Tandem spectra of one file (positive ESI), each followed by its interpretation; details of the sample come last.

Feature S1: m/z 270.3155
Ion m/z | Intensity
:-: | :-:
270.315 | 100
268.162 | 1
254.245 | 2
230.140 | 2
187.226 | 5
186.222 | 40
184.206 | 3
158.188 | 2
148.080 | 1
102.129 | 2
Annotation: Composition C18H40N+; not identified further. Class: Organonitrogen compounds. Observed at 12.2 min.
Annotated peaks: 102.129: C6H16N+; 184.206: C12H26N+ (loss of C6H14); 186.222: C12H28N+ (loss of C6H12); 270.315: C18H40N+ precursor

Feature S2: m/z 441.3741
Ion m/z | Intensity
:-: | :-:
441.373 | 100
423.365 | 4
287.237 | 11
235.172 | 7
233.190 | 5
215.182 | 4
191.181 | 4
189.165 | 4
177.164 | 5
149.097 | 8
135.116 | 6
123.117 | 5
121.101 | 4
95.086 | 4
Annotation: Level 3: C30H48O2 | [M+H]+ | 11-oxo-alpha-amyrin or isomer | CC1CCC2(C)CCC3(C)C(=CC(=O)C4C5(C)CCC(O)C(C)(C)C5CCC43C)C2C1C. Belongs to Lipids and lipid-like molecules > Prenol lipids. Observed at 9.0 min.
Annotated peaks: 95.086: C7H11+; 121.101: C9H13+; 123.117: C9H15+; 135.116: C10H15+; 149.097: C10H13O+; 177.164: C13H21+; 189.165: C14H21+; 191.181: C14H23+; 215.182: C16H23+; 233.190: C16H25O+; 235.172: C15H23O2+; 287.237: C20H31O+; 423.365: C30H47O+ (loss of H2O); 441.373: C30H49O2+ precursor

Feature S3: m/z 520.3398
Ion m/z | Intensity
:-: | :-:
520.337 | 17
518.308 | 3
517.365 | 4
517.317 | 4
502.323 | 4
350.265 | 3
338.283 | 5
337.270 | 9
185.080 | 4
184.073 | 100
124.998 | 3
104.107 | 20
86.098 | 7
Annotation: [M+H]+ of LPC 18:2, C26H50NO7P (rule-based lipid annotation). Observed at 6.3 min.
Annotated peaks: 86.098: C5H12N+; 104.107: C5H14NO+; 184.073: C5H15NO4P+; 185.080: C9H13O4+; 337.270: C21H37O3+; 520.337: C26H51NO7P+ precursor

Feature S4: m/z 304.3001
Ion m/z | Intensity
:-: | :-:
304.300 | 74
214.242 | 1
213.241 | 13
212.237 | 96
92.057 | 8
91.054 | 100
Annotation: Benzododecinium, CCCCCCCCCCCC[N+](C)(C)Cc1ccccc1 or a close isomer (C21H38N, [M]+). Class: Benzene and substituted derivatives. Observed at 6.4 min.
Annotated peaks: 91.054: C7H7+; 212.237: C14H30N+ (loss of C7H8); 304.300: C21H38N+ precursor
Candidates for C21H38N [M]+, with the chance of each: Benzododecinium, CCCCCCCCCCCC[N+](C)(C)Cc1ccccc1: 0.96; other: 0.04

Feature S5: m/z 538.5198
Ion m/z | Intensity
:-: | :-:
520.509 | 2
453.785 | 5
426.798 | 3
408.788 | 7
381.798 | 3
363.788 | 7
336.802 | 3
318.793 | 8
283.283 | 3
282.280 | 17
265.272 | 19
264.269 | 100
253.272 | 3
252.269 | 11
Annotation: Head-group and chain ions give ceramide: Cer 18:1;O2/16:0, C34H67NO3, [M+H]+. Double-bond positions are not determined. Observed at 10.9 min.
Annotated peaks: 252.269: C17H34N+; 264.269: C18H34N+; 282.280: C18H36NO+

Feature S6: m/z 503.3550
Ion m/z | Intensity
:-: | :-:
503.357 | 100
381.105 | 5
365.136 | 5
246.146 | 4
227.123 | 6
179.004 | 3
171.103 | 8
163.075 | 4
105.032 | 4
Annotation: No annotation. Observed at 6.8 min.

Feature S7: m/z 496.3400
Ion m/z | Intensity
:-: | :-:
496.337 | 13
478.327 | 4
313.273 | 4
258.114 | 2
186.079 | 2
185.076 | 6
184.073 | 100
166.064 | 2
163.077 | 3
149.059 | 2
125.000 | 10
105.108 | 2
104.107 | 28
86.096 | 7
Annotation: Lipid: LPC 16:0 (C24H50NO7P, [M+H]+). Observed at 6.5 min.
Annotated peaks: 86.096: C5H12N+; 104.107: C5H14NO+; 125.000: C2H6O4P+; 184.073: C5H15NO4P+; 478.327: C24H49NO6P+ (loss of H2O); 496.337: C24H51NO7P+ precursor

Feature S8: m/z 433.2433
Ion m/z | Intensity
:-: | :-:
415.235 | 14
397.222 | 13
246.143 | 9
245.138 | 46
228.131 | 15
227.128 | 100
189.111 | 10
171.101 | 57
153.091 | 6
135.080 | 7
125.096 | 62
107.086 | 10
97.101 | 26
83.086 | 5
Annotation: Tentative composition C21H37O9+. Observed at 4.9 min.
Annotated peaks: 83.086: C6H11+; 97.101: C7H13+; 107.086: C8H11+; 125.096: C8H13O+; 135.080: C9H11O+; 153.091: C9H13O2+; 171.101: C9H15O3+; 189.111: C9H17O4+; 227.128: C12H19O4+; 245.138: C12H21O5+; 397.222: C21H33O7+ (loss of 2 H2O); 415.235: C21H35O8+ (loss of H2O)

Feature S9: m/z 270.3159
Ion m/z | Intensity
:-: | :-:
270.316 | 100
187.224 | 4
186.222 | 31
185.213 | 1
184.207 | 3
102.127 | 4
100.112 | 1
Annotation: Composition C18H40N+; not identified further. Class: Organonitrogen compounds. Observed at 6.2 min.
Annotated peaks: 102.127: C6H16N+; 184.207: C12H26N+ (loss of C6H14); 186.222: C12H28N+ (loss of C6H12); 270.316: C18H40N+ precursor

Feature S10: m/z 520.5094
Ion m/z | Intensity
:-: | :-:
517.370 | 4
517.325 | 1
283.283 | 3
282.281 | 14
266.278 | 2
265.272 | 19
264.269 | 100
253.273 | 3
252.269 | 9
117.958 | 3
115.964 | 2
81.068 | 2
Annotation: Lipid: Cer 18:1;O2/16:0 (C34H67NO3, [M+H-H2O]+). Observed at 10.9 min.
Annotated peaks: 252.269: C17H34N+; 264.269: C18H34N+; 282.281: C18H36NO+

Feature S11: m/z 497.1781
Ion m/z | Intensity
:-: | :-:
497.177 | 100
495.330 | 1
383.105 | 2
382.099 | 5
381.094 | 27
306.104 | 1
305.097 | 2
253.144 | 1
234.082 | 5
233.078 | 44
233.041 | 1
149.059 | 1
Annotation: Ion C25H30NaO9+, likely [M+Na]+ of C25H30O9; structure open. Class: Benzene and substituted derivatives. Observed at 5.7 min.
Annotated peaks: 305.097: C14H18NaO6+; 381.094: C19H18NaO7+; 497.177: C25H30NaO9+ precursor

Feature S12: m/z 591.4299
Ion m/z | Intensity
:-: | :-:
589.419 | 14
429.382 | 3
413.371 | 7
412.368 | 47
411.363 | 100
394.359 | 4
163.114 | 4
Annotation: Ion C35H59O7+, likely [M+H]+ of C35H58O7; structure open. Observed at 8.0 min.
Annotated peaks: 411.363: C29H47O+
Candidates for C35H58O7 [M+H]+, with the chance of each: CCC(CCC(C)C1CCC2C3C(=O)C=C4CC(OC5OC(CO)C(O)C(O)C5O)CCC4(C)C3CCC12C)C(C)C: 0.47; other: 0.53

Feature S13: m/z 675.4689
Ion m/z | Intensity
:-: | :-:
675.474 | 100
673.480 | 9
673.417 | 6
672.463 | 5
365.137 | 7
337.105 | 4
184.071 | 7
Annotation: Unknown. Observed at 8.4 min.

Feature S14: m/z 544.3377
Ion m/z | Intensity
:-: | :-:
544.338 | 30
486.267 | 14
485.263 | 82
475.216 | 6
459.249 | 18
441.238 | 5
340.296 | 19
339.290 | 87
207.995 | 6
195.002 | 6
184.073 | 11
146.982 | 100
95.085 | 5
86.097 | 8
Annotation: Ion C26H52NNaO7P+, likely [M+Na]+ of C26H52NO7P; structure open. Class: Glycerophospholipids. Observed at 6.6 min.
Annotated peaks: 86.097: C5H12N+; 95.085: C7H11+; 146.982: C2H5NaO4P+; 195.002: C3H9NaO6P+; 441.238: C21H39NaO6P+; 459.249: C21H41NaO7P+ (loss of C5H11N); 485.263: C23H43NaO7P+ (loss of C3H9N); 544.338: C26H52NNaO7P+ precursor

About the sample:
Organism or sample type: Homo sapiens
Mass spectrometer: maXis
Study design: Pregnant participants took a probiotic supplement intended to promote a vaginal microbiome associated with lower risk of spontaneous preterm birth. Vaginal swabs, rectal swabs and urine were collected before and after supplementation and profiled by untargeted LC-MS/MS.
This injection: treatment: before probiotic supplement; material: vaginal swab; clinical group: pregnant; method: C18 RP-UHPLC, positive, Bruker maXis Impact
Project: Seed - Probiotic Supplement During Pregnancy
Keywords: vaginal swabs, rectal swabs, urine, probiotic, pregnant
